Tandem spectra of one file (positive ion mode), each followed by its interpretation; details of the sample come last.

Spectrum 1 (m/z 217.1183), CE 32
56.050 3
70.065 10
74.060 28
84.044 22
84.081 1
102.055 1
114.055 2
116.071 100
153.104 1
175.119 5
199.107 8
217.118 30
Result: Fragments: 116.071 C5H10NO2+, 84.044 C4H6NO+, 74.060 C3H8NO+. [M+H]+ of C9H16N2O4. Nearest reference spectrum H-thr-pro-oh, CC(O)C(N)C(=O)N1CCCC1C(=O)O; the fit is partial, so an isomer is as likely. tR 81 s.

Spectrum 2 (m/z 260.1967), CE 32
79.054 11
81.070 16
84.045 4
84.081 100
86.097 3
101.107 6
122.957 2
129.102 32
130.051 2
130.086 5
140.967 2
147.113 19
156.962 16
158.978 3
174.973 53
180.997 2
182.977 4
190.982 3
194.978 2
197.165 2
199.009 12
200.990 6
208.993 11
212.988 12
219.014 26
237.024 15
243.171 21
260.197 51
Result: Fragment formulas: 243.171 C12H23N2O3+, 147.113 C6H15N2O2+, 129.102 C6H13N2O+, 84.081 C5H10N+. C12H26N3O3+; most likely C12H25N3O3 as [M+H]+. No structure assigned. Likely class: Carboxylic acids and derivatives. tR 81 s.

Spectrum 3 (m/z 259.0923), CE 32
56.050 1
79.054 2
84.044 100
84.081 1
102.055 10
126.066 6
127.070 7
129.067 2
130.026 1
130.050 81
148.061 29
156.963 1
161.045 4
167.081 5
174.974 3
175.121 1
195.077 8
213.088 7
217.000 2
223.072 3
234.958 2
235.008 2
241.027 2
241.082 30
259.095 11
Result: Assigned ions: 241.082 C10H13N2O5+, 130.050 C5H8NO3+, 84.044 C4H6NO+. The ion is C10H15N2O6+. Likely class: Carboxylic acids and derivatives. tR 82 s.

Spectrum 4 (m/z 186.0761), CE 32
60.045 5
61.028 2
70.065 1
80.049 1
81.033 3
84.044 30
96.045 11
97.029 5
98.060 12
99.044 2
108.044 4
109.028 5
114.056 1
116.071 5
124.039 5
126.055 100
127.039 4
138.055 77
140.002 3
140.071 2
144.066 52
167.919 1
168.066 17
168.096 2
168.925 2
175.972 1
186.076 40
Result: Assigned ions: 144.066 C6H10NO3+, 138.055 C7H8NO2+, 126.055 C6H8NO2+. The ion is C8H12NO4+. May be an in-source fragment. tR 83 s.

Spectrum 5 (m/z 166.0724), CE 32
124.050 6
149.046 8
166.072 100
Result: Peaks explained: 149.046 C6H5N4O+, 124.050 C5H6N3O+. C6H8N5O+; most likely C6H7N5O as [M+H]+. No structure assigned. tR 84 s.
Candidates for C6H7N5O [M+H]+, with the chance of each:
  7-MeG, Cn1cnc2nc(N)nc(O)c21 0.36
  9-Methylguanine, Cn1cnc2c(O)nc(N)nc21 0.12
  none of these 0.52

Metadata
Source: Homo sapiens
MS platform: Thermo Q Exactive HF-X Orbitrap
Study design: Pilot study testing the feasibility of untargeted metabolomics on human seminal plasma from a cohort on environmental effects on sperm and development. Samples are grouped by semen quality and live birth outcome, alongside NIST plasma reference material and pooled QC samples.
This injection: clinical group: low semen quality; material: seminal plasma; birth outcome: Not-live birth; chromatography: Reversed phase; Acquity UPLC HSS T3 C18 (100 x 2.1mm, 1.8um); seminal quality: LSQ
Project: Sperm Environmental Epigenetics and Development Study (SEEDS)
